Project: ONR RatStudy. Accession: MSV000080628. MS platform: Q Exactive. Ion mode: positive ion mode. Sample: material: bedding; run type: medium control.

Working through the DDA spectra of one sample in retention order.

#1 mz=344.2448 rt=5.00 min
strong (>30%): 67.0546 [C5H7+] 69.0703 [C5H9+] 81.0701 [C6H9+] 83.0857 [C6H11+] 93.0700 [C7H9+] 95.0856 [C7H11+] 97.1013 [C7H13+] 107.0856 [C8H11+] 109.1013 [C8H13+] 119.0857 [C9H11+] 121.1013 [C9H13+] 125.0962 [C8H13O+] 291.1951 [C18H27O3+ (loss of 2 H2O + NH3)]
medium (5-30%): 79.0545 [C6H7+] 133.1013 [C10H13+] 137.0962 [C9H13O+] 149.0963 [C10H13O+ (loss of C8H21NO4)] 167.1068 [C10H15O2+ (loss of C8H19NO3)]
Call: C18H34NO5+; most likely C18H30O5 as [M+NH4]+. No structure assigned.

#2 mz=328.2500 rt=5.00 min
strong (>30%): 293.2108 [C18H29O3+ (loss of H2O + NH3)]
medium (5-30%): 67.0538 [C5H7+] 71.0850 [C5H11+] 81.0692 [C6H9+] 83.0847 [C6H11+] 93.0690 [C7H9+] 95.0856 [C7H11+] 97.1013 [C7H13+] 99.0805 [C6H11O+] 107.0856 [C8H11+] 109.1013 [C8H13+] 121.1012 [C9H13+] 125.0962 [C8H13O+] 133.1012 [C10H13+ (loss of C8H21NO4)] 147.0805 [C10H11O+ (loss of C8H23NO3)] 151.1119 [C10H15O+ (loss of C8H19NO3)] 275.2003 [C18H27O2+ (loss of 2 H2O + NH3)] 294.2141
Call: C18H34NO4+; most likely C18H30O4 as [M+NH4]+. No structure assigned.

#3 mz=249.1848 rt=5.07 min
strong (>30%): 67.0546 [C5H7+ (loss of C11H18O2)] 81.0701 [C6H9+ (loss of C10H16O2)] 91.0543 [C7H7+ (loss of C9H18O2)] 95.0856 [C7H11+ (loss of C9H14O2)] 109.1013 [C8H13+ (loss of C8H12O2)] 119.0856 [C9H11+ (loss of C7H14O2)] 133.1012 [C10H13+ (loss of C6H12O2)] 135.1169 [C10H15+ (loss of C6H10O2)] 147.1169 [C11H15+ (loss of C5H10O2)] 149.1326 [C11H17+ (loss of C5H8O2)] 203.1797 [C15H23+ (loss of CH2O2)] 249.1849 [precursor]
medium (5-30%): 69.0703 [C5H9+ (loss of C11H16O2)] 93.0700 [C7H9+ (loss of C9H16O2)] 107.0856 [C8H11+ (loss of C8H14O2)] 121.1013 [C9H13+ (loss of C7H12O2)] 123.1169 [C9H15+ (loss of C7H10O2)] 165.0911 [C10H13O2+ (loss of C6H12)]
Call: Ion formula C16H25O2+; adduct and structure open.

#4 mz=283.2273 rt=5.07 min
strong (>30%): 67.0546 [C5H7+] 71.0859 [C5H11+] 81.0701 [C6H9+] 93.0700 [C7H9+ (loss of C10H22O3)] 95.0856 [C7H11+ (loss of C10H20O3)] 99.0805 [C6H11O+ (loss of C11H20O2)] 109.1013 [C8H13+ (loss of C9H18O3)] 133.1012 [C10H13+ (loss of C7H18O3)] 213.1278 242.2842 265.2163 [C17H29O2+ (loss of H2O)]
medium (5-30%): 57.0704 [C4H9+] 69.0703 [C5H9+] 107.0856 [C8H11+ (loss of C9H20O3)] 121.1013 [C9H13+ (loss of C8H18O3)] 135.1169 [C10H15+ (loss of C7H16O3)] 140.1071 266.2175
Call: Ion formula C17H31O3+; adduct and structure open.

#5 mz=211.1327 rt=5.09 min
strong (>30%): 81.0337 [C5H5O+ (loss of C7H14O2)] 83.0493 [C5H7O+ (loss of C7H12O2)] 83.0857 [C6H11+ (loss of C6H8O3)] 95.0492 [C6H7O+ (loss of C6H12O2)] 193.1223 [C12H17O2+ (loss of H2O)] 211.1326 [precursor]
medium (5-30%): 55.0548 [C4H7+ (loss of C8H12O3)] 67.0546 [C5H7+ (loss of C7H12O3)] 79.0545 [C6H7+ (loss of C6H12O3)] 81.0701 [C6H9+ (loss of C6H10O3)] 91.0543 [C7H7+ (loss of C5H12O3)] 105.0699 [C8H9+ (loss of C4H10O3)] 111.0805 [C7H11O+ (loss of C5H8O2)] 119.0856 [C9H11+ (loss of C3H8O3)] 133.1012 [C10H13+ (loss of C2H6O3)] 147.1169 [C11H15+ (loss of CH2O2 + H2O)] 157.1014 [C12H13+ (loss of 3 H2O)] 175.1119 [C12H15O+ (loss of 2 H2O)]
Call: Ion formula C12H19O3+; adduct and structure open.

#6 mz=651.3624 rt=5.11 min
strong (>30%): 337.1774 [C20H26NaO3+]
medium (5-30%): 337.2347 [C18H34NaO4+] 338.1806
weak (<5%): 333.2036
Call: Ion formula C40H52NaO6+; adduct and structure open. Class: Prenol lipids.

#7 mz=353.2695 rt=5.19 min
strong (>30%): 67.0546 [C5H7+] 71.0859 [C5H11+] 81.0701 [C6H9+] 95.0856 [C7H11+] 99.0805 [C6H11O+] 109.1013 [C8H13+] 123.1169 [C9H15+] 301.2157 [C20H29O2+ (loss of CH8O2)] 302.2189 353.2686 [precursor]
medium (5-30%): 57.0704 [C4H9+] 93.0700 [C7H9+] 107.0856 [C8H11+] 121.1013 [C9H13+] 135.1169 [C10H15+] 147.1168 [C11H15+] 169.1224 [C10H17O2+ (loss of C11H20O2)] 279.2317 [C18H31O2+ (loss of C3H6O2)]
Call: Tentative composition C21H37O4+.

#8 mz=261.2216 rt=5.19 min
strong (>30%): 243.2107 [C18H27+ (loss of H2O)] 261.2212 [precursor]
medium (5-30%): 81.0701 [C6H9+ (loss of C12H20O)] 93.0700 [C7H9+ (loss of C11H20O)] 95.0856 [C7H11+ (loss of C11H18O)] 107.0857 [C8H11+ (loss of C10H18O)] 121.1013 [C9H13+ (loss of C9H16O)] 131.0857 [C10H11+ (loss of C8H18O)] 133.1012 [C10H13+ (loss of C8H16O)] 135.1169 [C10H15+ (loss of C8H14O)] 145.1014 [C11H13+ (loss of C7H16O)] 147.1167 [C11H15+ (loss of C7H14O)] 149.1326 [C11H17+ (loss of C7H12O)] 159.1169 [C12H15+ (loss of C6H14O)] 161.1327 [C12H17+ (loss of C6H12O)] 163.1481 [C12H19+ (loss of C6H10O)] 173.1327 [C13H17+ (loss of C5H12O)] 244.2142
Call: Ion formula C18H29O+; adduct and structure open. Class: Fatty Acyls.

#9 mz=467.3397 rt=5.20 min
strong (>30%): 67.0546 [C5H7+] 81.0701 [C6H9+] 95.0856 [C7H11+] 97.1013 [C7H13+] 109.1013 [C8H13+] 125.0962 [C8H13O+] 279.2316 [C18H31O2+ (loss of C9H16O4)]
medium (5-30%): 55.0548 [C4H7+] 69.0703 [C5H9+] 71.0859 [C5H11+] 83.0857 [C6H11+] 93.0700 [C7H9+] 107.0856 [C8H11+] 121.1013 [C9H13+] 123.1169 [C9H15+] 135.1168 [C10H15+] 137.1326 [C10H17+] 189.1123 [C9H17O4+]
Call: Ion formula C27H47O6+; adduct and structure open. Class: Fatty Acyls.

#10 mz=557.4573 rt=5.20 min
strong (>30%): 67.0546 [C5H7+] 69.0703 [C5H9+] 81.0701 [C6H9+] 83.0858 [C6H11+] 93.0700 [C7H9+] 95.0856 [C7H11+] 97.1013 [C7H13+] 105.0700 [C8H9+] 107.0856 [C8H11+] 109.1013 [C8H13+] 119.0856 [C9H11+] 557.4568 [precursor]
medium (5-30%): 121.1013 [C9H13+] 125.0962 [C8H13O+] 131.0856 [C10H11+] 133.1012 [C10H13+] 145.1012 [C11H13+] 161.1327 [C12H17+]
Call: Ion formula C36H61O4+; adduct and structure open. Class: Fatty Acyls.

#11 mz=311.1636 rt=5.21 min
strong (>30%): 223.1119 [C16H15O+ (loss of C4H8O2)] 265.1585 [C19H21O+ (loss of CH2O2)] 283.1689 [C19H23O2+ (loss of CO)] 311.1637 [precursor]
medium (5-30%): 67.0546 [C5H7+] 81.0701 [C6H9+] 93.0699 [C7H9+] 95.0856 [C7H11+] 107.0856 [C8H11+] 109.1013 [C8H13+] 195.1167 [C15H15+ (loss of C5H8O3)] 222.1040 [C16H14O+•] 224.1160 225.1275 [C16H17O+ (loss of C4H6O2)] 266.1619 267.1740 [C19H23O+ (loss of CO2)] 284.1722 293.2107
Call: Ion formula C20H23O3+; adduct and structure open.

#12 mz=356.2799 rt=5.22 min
strong (>30%): 67.0546 [C5H7+] 79.0545 [C6H7+] 81.0701 [C6H9+] 93.0700 [C7H9+] 95.0856 [C7H11+] 107.0856 [C8H11+] 109.1013 [C8H13+] 121.1012 [C9H13+] 135.1169 [C10H15+] 321.2423 [C20H33O3+ (loss of H2O + NH3)] 339.2534 [C20H35O4+ (loss of NH3)]
medium (5-30%): 71.0495 [C4H7O+] 97.1013 [C7H13+] 133.1013 [C10H13+] 139.1118 [C9H15O+] 167.1068 [C10H15O2+ (loss of C10H23NO2)] 303.2314 [C20H31O2+ (loss of 2 H2O + NH3)] 322.2458
Call: C20H38NO4+; most likely C20H34O4 as [M+NH4]+. No structure assigned.

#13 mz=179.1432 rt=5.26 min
strong (>30%): 67.0546 [C5H7+ (loss of C7H12O)] 79.0545 [C6H7+ (loss of C6H12O)] 81.0701 [C6H9+ (loss of C6H10O)] 91.0543 [C7H7+ (loss of C5H12O)] 95.0856 [C7H11+ (loss of C5H8O)] 119.0856 [C9H11+ (loss of C3H8O)] 133.1013 [C10H13+ (loss of C2H6O)] 161.1327 [C12H17+ (loss of H2O)] 179.1430 [precursor]
medium (5-30%): 55.0548 [C4H7+ (loss of C8H12O)] 83.0493 [C5H7O+ (loss of C7H12)] 83.0858 [C6H11+ (loss of C6H8O)] 93.0699 [C7H9+ (loss of C5H10O)] 97.0650 [C6H9O+ (loss of C6H10)] 105.0700 [C8H9+ (loss of C4H10O)] 109.1012 [C8H13+ (loss of C4H6O)] 119.0492 147.0441
Call: Ion formula C12H19O+; adduct and structure open.

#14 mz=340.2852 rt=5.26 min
strong (>30%): 277.2159 [C18H29O2+ (loss of C2H9NO)]
medium (5-30%): 67.0546 [C5H7+] 69.0702 [C5H9+] 71.0858 [C5H11+] 81.0701 [C6H9+] 93.0700 [C7H9+] 95.0856 [C7H11+] 107.0856 [C8H11+] 109.1012 [C8H13+] 121.1012 [C9H13+] 133.1012 [C10H13+] 135.1169 [C10H15+] 147.1168 [C11H15+ (loss of C9H23NO3)] 151.1118 [C10H15O+ (loss of C10H23NO2)] 179.1431 [C12H19O+ (loss of C8H19NO2)] 278.2193 295.2266 [C18H31O3+ (loss of C2H7N)] 321.2422
Call: Ion formula C20H38NO3+; adduct and structure open.

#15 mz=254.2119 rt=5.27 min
strong (>30%): 95.0856 [C7H11+ (loss of C8H17NO2)] 140.1070 [C8H14NO+ (loss of C7H14O)] 236.2009 [C15H26NO+ (loss of H2O)] 254.2117 [precursor]
medium (5-30%): 55.0547 [C4H7+ (loss of C11H21NO2)] 67.0546 [C5H7+ (loss of C10H21NO2)] 69.0702 [C5H9+ (loss of C10H19NO2)] 81.0701 [C6H9+ (loss of C9H19NO2)] 83.0493 [C5H7O+ (loss of C10H21NO)] 83.0857 [C6H11+ (loss of C9H17NO2)] 97.1012 [C7H13+ (loss of C8H15NO2)] 107.0855 [C8H11+ (loss of C7H17NO2)] 109.1013 [C8H13+ (loss of C7H15NO2)] 111.0441 [C6H7O2+ (loss of C9H21N)] 112.1121 [C7H14N+ (loss of C8H14O2)] 130.1227 [C7H16NO+ (loss of C8H12O)] 173.1326 [C13H17+ (loss of C2H11NO2)] 224.2010 [C14H26NO+ (loss of CH2O)]
Call: Ion formula C15H28NO2+; adduct and structure open.

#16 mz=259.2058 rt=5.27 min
strong (>30%): 241.1954 [C18H25+ (loss of H2O)] 259.2057 [precursor]
medium (5-30%): 81.0701 [C6H9+ (loss of C12H18O)] 97.1013 [C7H13+ (loss of C11H14O)] 105.0699 [C8H9+ (loss of C10H18O)] 119.0856 [C9H11+ (loss of C9H16O)] 125.0962 [C8H13O+ (loss of C10H14)] 131.0859 [C10H11+ (loss of C8H16O)] 133.1014 [C10H13+ (loss of C8H14O)] 143.0858 [C11H11+ (loss of C7H16O)] 147.1170 [C11H15+ (loss of C7H12O)] 157.1017 [C12H13+ (loss of C6H14O)] 159.1169 [C12H15+ (loss of C6H12O)] 161.1329 [C12H17+ (loss of C6H10O)] 171.1168 [C13H15+ (loss of C5H12O)] 173.1323 [C13H17+ (loss of C5H10O)] 185.1325 [C14H17+ (loss of C4H10O)] 189.1277 [C13H17O+ (loss of C5H10)]
Call: Ion formula C18H27O+; adduct and structure open.

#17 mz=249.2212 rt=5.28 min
strong (>30%): 67.0546 [C5H7+ (loss of C12H22O)] 81.0701 [C6H9+ (loss of C11H20O)] 95.0492 [C6H7O+ (loss of C11H22)] 95.0856 [C7H11+ (loss of C10H18O)] 151.1118 [C10H15O+ (loss of C7H14)] 249.2215 [precursor]
medium (5-30%): 55.0548 [C4H7+ (loss of C13H22O)] 69.0702 [C5H9+ (loss of C12H20O)] 79.0544 [C6H7+ (loss of C11H22O)] 81.0337 [C5H5O+ (loss of C12H24)] 83.0493 [C5H7O+ (loss of C12H22)] 93.0700 [C7H9+ (loss of C10H20O)] 105.0700 [C8H9+ (loss of C9H20O)] 107.0856 [C8H11+ (loss of C9H18O)] 109.1013 [C8H13+ (loss of C9H16O)] 121.1013 [C9H13+ (loss of C8H16O)] 124.0871 133.1012 [C10H13+ (loss of C7H16O)]
Call: Ion formula C17H29O+; adduct and structure open.

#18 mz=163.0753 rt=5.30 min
strong (>30%): 105.0336 [C7H5O+ (loss of C3H6O)] 163.0755 [precursor]
medium (5-30%): 106.0370 121.0161 139.0268
weak (<5%): 79.0545 93.0700 107.0857 117.0700 121.1014 123.0916 131.0489 145.0648
Call: Ion formula C10H11O2+; adduct and structure open. Possibly formed in the source.

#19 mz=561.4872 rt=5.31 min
strong (>30%): 67.0546 [C5H7+] 81.0701 [C6H9+] 95.0856 [C7H11+] 109.1014 [C8H13+] 267.1204 561.4874 [precursor]
medium (5-30%): 55.0548 [C4H7+] 57.0704 [C4H9+] 69.0702 [C5H9+] 83.0857 [C6H11+] 93.0699 [C7H9+] 97.1012 [C7H13+] 107.0855 [C8H11+] 119.0856 [C9H11+] 121.1013 [C9H13+] 123.1169 [C9H15+] 135.1169 [C10H15+] 227.1279 [C12H19O4+]
Call: Ion formula C36H65O4+; adduct and structure open.

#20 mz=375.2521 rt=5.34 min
strong (>30%): 375.2511 [precursor]
medium (5-30%): 57.0704 [C4H9+] 67.0546 [C5H7+] 69.0702 [C5H9+] 71.0858 [C5H11+] 81.0701 [C6H9+] 83.0858 [C6H11+] 95.0856 [C7H11+] 107.0857 [C8H11+] 109.1012 [C8H13+] 133.1010 [C10H13+] 165.0526 180.1123 253.1952 [C19H25+ (loss of C4H10O4)] 262.1545 313.2152 [C21H29O2+ (loss of C2H6O2)] 331.2259 [C21H31O3+ (loss of C2H4O)] 357.2394
Call: Tentative composition C23H35O4+.

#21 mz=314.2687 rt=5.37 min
strong (>30%): 67.0546 [C5H7+] 69.0703 [C5H9+] 81.0701 [C6H9+] 95.0856 [C7H11+] 107.0856 [C8H11+] 109.1013 [C8H13+] 121.1012 [C9H13+ (loss of C9H23NO3)] 135.1169 [C10H15+ (loss of C8H21NO3)] 153.1275 [C10H17O+ (loss of C8H19NO2)] 187.1119 279.2316 [C18H31O2+ (loss of H2O + NH3)]
medium (5-30%): 83.0857 [C6H11+] 93.0700 [C7H9+] 133.1012 [C10H13+ (loss of C8H23NO3)] 173.1324 183.1380 [C11H19O2+ (loss of C7H17NO)] 261.2213 [C18H29O+ (loss of 2 H2O + NH3)] 280.2350
Call: C18H36NO3+; most likely C18H32O3 as [M+NH4]+. No structure assigned.

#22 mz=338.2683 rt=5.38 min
strong (>30%): 81.0701 [C6H9+] 95.0856 [C7H11+] 166.1592 [C11H20N+ (loss of C9H16O3)] 296.2580 [C18H34NO2+ (loss of C2H2O)] 338.2690 [precursor]
medium (5-30%): 60.0449 [C2H6NO+] 67.0546 [C5H7+] 69.0703 [C5H9+] 93.0700 [C7H9+] 100.1122 [C6H14N+] 107.0857 [C8H11+] 109.1013 [C8H13+] 121.1013 [C9H13+] 123.1169 [C9H15+] 135.1169 [C10H15+] 261.2211 [C18H29O+ (loss of C2H7NO2)] 278.2479 [C18H32NO+ (loss of C2H4O2)] 279.2303 [C18H31O2+ (loss of C2H5NO)]
Call: Ion formula C20H36NO3+; adduct and structure open.

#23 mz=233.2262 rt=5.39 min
strong (>30%): 67.0546 [C5H7+ (loss of C12H22)] 81.0701 [C6H9+ (loss of C11H20)] 93.0700 [C7H9+ (loss of C10H20)] 95.0856 [C7H11+ (loss of C10H18)] 121.1013 [C9H13+ (loss of C8H16)] 135.1169 [C10H15+ (loss of C7H14)] 233.2265 [precursor]
medium (5-30%): 69.0703 [C5H9+ (loss of C12H20)] 79.0545 [C6H7+ (loss of C11H22)] 83.0857 [C6H11+ (loss of C11H18)] 107.0856 [C8H11+ (loss of C9H18)] 109.1013 [C8H13+ (loss of C9H16)] 122.1046 123.1171 [C9H15+ (loss of C8H14)] 136.1205 137.1326 [C10H17+ (loss of C7H12)] 149.1326 [C11H17+ (loss of C6H12)] 151.1483 [C11H19+ (loss of C6H10)]
Call: Ion formula C17H29+; adduct and structure open.
Candidates for C17H30O [M+H-H2O]+, with the chance of each: heptadeca-7,9,12-trien-6-ol, CCCCC=CCC=CC=CC(O)CCCCC, p=0.10 | C=CCCCCCC(O)C=CC=CCCCCC (in silico), p=0.04 | something else, p=0.86

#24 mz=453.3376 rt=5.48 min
strong (>30%): 149.0963 [C10H13O+] 233.1902 [C16H25O+]
medium (5-30%): 67.0547 [C5H7+] 69.0702 [C5H9+] 71.0859 [C5H11+] 81.0701 [C6H9+] 93.0699 [C7H9+] 95.0492 [C6H7O+] 95.0856 [C7H11+] 107.0857 [C8H11+] 109.1012 [C8H13+] 111.0806 [C7H11O+] 121.1012 [C9H13+] 133.1011 [C10H13+] 137.1326 [C10H17+] 150.0995 201.1638 [C15H21+] 219.1380 [C14H19O2+]
Call: Ion formula C30H45O3+; adduct and structure open.

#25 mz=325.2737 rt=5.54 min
strong (>30%): 67.0547 [C5H7+] 69.0703 [C5H9+] 81.0701 [C6H9+] 83.0858 [C6H11+] 95.0856 [C7H11+] 109.1013 [C8H13+] 121.1013 [C9H13+] 307.2628 [C20H35O2+ (loss of H2O)]
medium (5-30%): 57.0704 [C4H9+] 71.0859 [C5H11+] 93.0700 [C7H9+] 97.1013 [C7H13+] 107.0856 [C8H11+] 123.1169 [C9H15+] 135.1169 [C10H15+ (loss of C10H22O3)] 137.1326 [C10H17+ (loss of C10H20O3)] 167.1435 308.2661
Call: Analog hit: 8-hydroxy-8-(3-octyloxiran-2-yl)octanoic acid | CCCCCCCCC1OC1C(O)CCCCCCC(=O)O | [M+H-H2O]+ | delta +28.0313 | +C2H4. Ion formula C20H37O3+. Likely change: C2H4 more (chain two carbons longer, or two methyls). Treat the relationship as a lead only.

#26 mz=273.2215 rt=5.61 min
strong (>30%): 273.2212 [precursor]
medium (5-30%): 93.0700 [C7H9+ (loss of C12H20O)] 107.0855 [C8H11+ (loss of C11H18O)] 109.1014 [C8H13+ (loss of C11H16O)] 135.1169 [C10H15+ (loss of C9H14O)] 163.1119 [C11H15O+ (loss of C8H14)] 176.1440 217.1590 [C15H21O+ (loss of C4H8)] 230.1408 231.1236 255.2115 [C19H27+ (loss of H2O)]
weak (<5%): 95.0856 [C7H11+ (loss of C12H18O)] 109.0647 [C7H9O+ (loss of C12H20)] 147.0802 [C10H11O+ (loss of C9H18)] 149.0957 [C10H13O+ (loss of C9H16)] 164.1149 199.1481 [C15H19+ (loss of C4H10O)] 232.0689
Call: Ion formula C19H29O+; adduct and structure open.

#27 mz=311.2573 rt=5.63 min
strong (>30%): 57.0704 [C4H9+] 67.0546 [C5H7+] 69.0703 [C5H9+] 71.0859 [C5H11+] 81.0701 [C6H9+] 83.0857 [C6H11+] 93.0700 [C7H9+] 95.0856 [C7H11+] 109.1013 [C8H13+] 121.1012 [C9H13+ (loss of C10H22O3)] 123.1169 [C9H15+ (loss of C10H20O3)] 135.1169 [C10H15+ (loss of C9H20O3)] 141.1275 [C9H17O+ (loss of C10H18O2)] 153.1275 [C10H17O+ (loss of C9H18O2)] 183.1381 [C11H19O2+ (loss of C8H16O)] 279.2316 [C18H31O2+ (loss of CH4O)]
medium (5-30%): 107.0856 [C8H11+] 261.2213 [C18H29O+ (loss of CH6O2)]
Call: Ion formula C19H35O3+; adduct and structure open.

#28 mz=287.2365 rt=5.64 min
strong (>30%): 287.2365 [precursor]
medium (5-30%): 109.1013 [C8H13+ (loss of C12H18O)] 123.1168 [C9H15+ (loss of C11H16O)] 137.0962 [C9H13O+ (loss of C11H18)] 163.1119 [C11H15O+ (loss of C9H16)]
weak (<5%): 81.0701 [C6H9+] 93.0700 [C7H9+ (loss of C13H22O)] 95.0856 [C7H11+ (loss of C13H20O)] 107.0856 [C8H11+ (loss of C12H20O)] 121.1012 [C9H13+ (loss of C11H18O)] 125.0960 [C8H13O+ (loss of C12H18)] 135.1168 [C10H15+ (loss of C10H16O)] 149.0963 [C10H13O+ (loss of C10H18)] 164.1152 199.1481 [C15H19+ (loss of C5H12O)] 213.1638 [C16H21+ (loss of C4H10O)] 231.1745 [C16H23O+ (loss of C4H8)] 269.2262 [C20H29+ (loss of H2O)]
Call: C20H31O+; most likely C20H30O as [M+H]+. No structure assigned. Class: Prenol lipids.

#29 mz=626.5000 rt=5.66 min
strong (>30%): 67.0546 [C5H7+] 81.0702 [C6H9+] 93.0700 [C7H9+] 95.0856 [C7H11+] 109.1013 [C8H13+] 151.1120 [C10H15O+] 277.2159 [C18H29O2+] 279.2315 [C18H31O2+] 293.2108 [C18H29O3+] 294.2138
medium (5-30%): 107.0856 [C8H11+] 119.0855 [C9H11+] 121.1013 [C9H13+] 125.0962 [C8H13O+] 133.1011 [C10H13+] 135.1168 [C10H15+] 187.1119 [C13H15O+] 295.2251 [C18H31O3+]
Call: C36H68NO7+; most likely C36H64O7 as [M+NH4]+. No structure assigned. Class: Fatty Acyls.
